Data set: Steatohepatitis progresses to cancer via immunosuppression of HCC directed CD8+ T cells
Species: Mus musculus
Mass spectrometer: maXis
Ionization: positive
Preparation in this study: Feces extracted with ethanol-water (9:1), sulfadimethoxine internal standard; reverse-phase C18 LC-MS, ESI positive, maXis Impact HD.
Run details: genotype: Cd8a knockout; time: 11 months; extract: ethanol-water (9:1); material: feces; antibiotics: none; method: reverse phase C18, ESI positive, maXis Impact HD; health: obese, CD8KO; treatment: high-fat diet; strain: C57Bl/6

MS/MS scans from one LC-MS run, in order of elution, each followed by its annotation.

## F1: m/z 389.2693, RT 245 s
Big peaks (> 50 %): 389.269 [precursor]; 371.260 [C24H35O3+ loss of H2O]; 353.252 [C24H33O2+ loss of 2 H2O]; 387.257 | Mid-size peaks (15–50 %): 369.244; 211.151 [C16H19+]; 147.118 [C11H15+]; 183.117 [C14H15+]; 159.117 [C12H15+]; 119.088 [C9H11+]; 373.270; 329.252 [C22H33O2+ loss of C2H4O2]; 351.230; 185.132 [C14H17+]; 305.152; 213.165 [C16H21+]; 373.167; 227.137; 247.169 [C16H23O2+]; 352.243; 255.212 [C19H27+]; 121.099
Assignment: Ion formula C24H37O4+; adduct and structure open. Estimated probability 0.98.
Candidates, with the chance of each: 3,12-Diketocholanic acid, CC(CCC(=O)O)C1CCC2C3CCC4CC(=O)CCC4(C)C3CC(=O)C12C as [M+H]+ 0.21; 3,11-Dioxo-5beta-cholan-24-oic Acid, CC(CCC(=O)O)C1CCC2C3CCC4CC(=O)CCC4(C)C3C(=O)CC12C as [M+H]+ 0.04; 7-Ketodeoxycholic acid, CC(CCC(=O)O)C1CCC2C3C(=O)CC4CC(O)CCC4(C)C3CC(O)C12C as [M+H-H2O]+ 0.03; something else 0.72

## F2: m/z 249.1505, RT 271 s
Big peaks (> 50 %): 203.146 [C14H19O+ loss of CH2O2] | Mid-size peaks (15–50 %): 231.142 [C15H19O2+ loss of H2O]; 182.050 | Small peaks (≤ 15 %): 204.146; 173.098 [C12H13O+ loss of C3H8O2]; 220.108; 175.107; 163.112 [C11H15O+ loss of C4H6O2]; 232.149; 177.127 [C12H17O+ loss of C3H4O2]; 95.087 [C7H11+]; 97.993; 236.116; 241.944; 161.015; 204.085; 155.086 [C12H11+ loss of C3H10O3]; 231.103; 183.053; 226.125; 147.080; 207.106
Assignment: Ion formula C15H21O3+; adduct and structure open. Estimated probability 1.00.

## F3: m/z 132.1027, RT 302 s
Big peaks (> 50 %): 132.102 [precursor]; 86.097 [C5H12N+ loss of CH2O2] | Small peaks (≤ 15 %): 87.100; 115.020; 87.028
Assignment: Ion formula C6H14NO2+; adduct and structure open. Estimated probability 0.91.

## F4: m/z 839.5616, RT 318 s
Big peaks (> 50 %): 431.278 | Mid-size peaks (15–50 %): 632.414; 432.280; 632.916 | Small peaks (≤ 15 %): 633.417; 839.564 [precursor]; 355.266; 373.275; 836.560; 429.264; 447.244 [C25H35O7+]; 633.922; 837.565; 356.268; 433.284; 391.286; 837.066; 426.326; 465.252; 427.317; 429.228
Assignment: Ion formula C48H80NaO10+; adduct and structure open. Likely class: Steroids and steroid derivatives. Estimated probability 1.00.

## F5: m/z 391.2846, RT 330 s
Big peaks (> 50 %): 355.265 [C24H35O2+ loss of 2 H2O]; 371.260 | Mid-size peaks (15–50 %): 389.268; 373.274 [C24H37O3+ loss of H2O]; 353.251; 391.289 [precursor]; 356.268; 337.251 [C24H33O+ loss of 3 H2O]; 372.257 | Small peaks (≤ 15 %): 159.119 [C12H15+]; 374.279; 133.100 [C10H13+]; 354.250; 195.136; 157.104 [C12H13+]; 135.118 [C10H15+]; 325.251 [C23H33O+ loss of CH6O3]; 336.241; 147.117 [C11H15+]; 245.155 [C16H21O2+]; 215.181 [C16H23+]; 143.085 [C11H11+]
Assignment: Ion formula C24H39O4+; adduct and structure open. Likely class: Steroids and steroid derivatives. Estimated probability 1.00.

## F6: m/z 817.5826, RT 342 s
Big peaks (> 50 %): 355.266 [C24H35O2+]; 373.276 [C24H37O3+] | Mid-size peaks (15–50 %): 356.271; 817.584 | Small peaks (≤ 15 %): 374.279; 391.288 [C24H39O4+]; 407.289; 431.281 [C26H39O5+]; 429.263; 799.574 [C48H79O9+ loss of H2O]; 195.144; 357.273; 199.150 [C15H19+]; 255.212 [C19H27+]; 371.254; 213.165; 426.318; 242.197; 241.199; 273.190; 354.255; 815.577
Assignment: Ion formula C48H81O10+; adduct and structure open. Likely class: Steroids and steroid derivatives. Estimated probability 1.00.
Candidates for C24H40O5 [2M+H]+, with the chance of each: cholic acid, CC(CCC(=O)O)C1CCC2C3C(O)CC4CC(O)CCC4(C)C3CC(O)C12C 0.30; something else 0.70

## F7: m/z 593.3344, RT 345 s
Big peaks (> 50 %): 180.103 [C10H14NO2+]; 303.172 | Mid-size peaks (15–50 %): 593.334 [precursor]; 468.250 [C26H34N3O5+]; 304.177 | Small peaks (≤ 15 %): 343.165; 344.173; 181.110; 591.319; 124.076 [C7H10NO+]; 305.180; 591.349; 301.159; 469.265; 225.148; 345.179; 121.089; 368.766; 591.226; 291.178; 162.088; 529.349
Assignment: C33H45N4O6+; most likely C33H44N4O6 as [M+H]+. No structure assigned. Likely class: Tetrapyrroles and derivatives. Estimated probability 0.96.
Candidates for C33H44N4O6 [M+H]+, with the chance of each: Urobilinogen, CCC1=C(C)C(Cc2[nH]c(Cc3[nH]c(CC4NC(=O)C(C)=C4CC)c(C)c3CCC(=O)O)c(CCC(=O)O)c2C)NC1=O 0.47; CCC1=C(C)C(Cc2[nH]c(Cc3[nH]c(CC4NC(=O)C(CC)=C4C)c(C)c3CCC(=O)O)c(CCC(=O)O)c2C)NC1=O 0.14; something else 0.39

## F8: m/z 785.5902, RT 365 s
Big peaks (> 50 %): 357.280 [C24H37O2+] | Mid-size peaks (15–50 %): 375.290 [C24H39O3+]; 391.285 [C24H39O4+]; 358.283; 373.275 [C24H37O3+] | Small peaks (≤ 15 %): 355.263 [C24H35O2+]; 376.295; 184.075; 389.271 [C24H37O4+]; 392.290; 374.280; 135.116 [C10H15+]; 339.274; 390.270; 337.250; 149.134 [C11H17+]; 161.133 [C12H17+]; 147.122; 275.201; 356.298; 159.119; 782.572
Assignment: Ion formula C48H81O8+; adduct and structure open. Estimated probability 1.00.

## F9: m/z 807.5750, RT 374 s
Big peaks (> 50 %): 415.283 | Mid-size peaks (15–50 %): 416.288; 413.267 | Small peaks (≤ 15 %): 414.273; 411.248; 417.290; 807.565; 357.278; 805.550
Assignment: Ion formula C48H80NaO8+; adduct and structure open. Likely class: Steroids and steroid derivatives. Estimated probability 1.00.

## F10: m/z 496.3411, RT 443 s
Big peaks (> 50 %): 184.075; 496.341 [precursor] | Small peaks (≤ 15 %): 313.277 [C19H37O3+]; 185.077; 125.002; 186.079
Assignment: Ion formula C24H51NO7P+; adduct and structure open. Likely class: Glycerophospholipids. Estimated probability 0.99.

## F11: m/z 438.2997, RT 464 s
Big peaks (> 50 %): 438.300 [precursor] | Mid-size peaks (15–50 %): 266.286 [C18H36N+] | Small peaks (≤ 15 %): 284.295 [C18H38NO+]; 420.290 [C21H43NO5P+ loss of H2O]; 267.289; 395.256 [C19H40O6P+ loss of C2H5N]; 155.013; 142.027 [C2H9NO4P+]; 364.265 [C18H39NO4P+ loss of C3H6O2]; 285.297; 198.055; 421.296; 84.080; 337.212; 422.309
Assignment: C21H45NO6P+; most likely C21H44NO6P as [M+H]+. No structure assigned. Estimated probability 0.96.

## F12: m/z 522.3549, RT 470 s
Big peaks (> 50 %): 522.357 [precursor]; 184.075 | Mid-size peaks (15–50 %): 104.107 [C5H14NO+] | Small peaks (≤ 15 %): 504.346 [C26H51NO6P+ loss of H2O]; 125.003; 339.294; 519.324; 86.096; 258.112; 105.110; 136.929; 520.321; 520.352; 505.360; 281.173; 121.102; 339.231; 505.315; 520.393
Assignment: Ion formula C26H53NO7P+; adduct and structure open. Estimated probability 1.00.
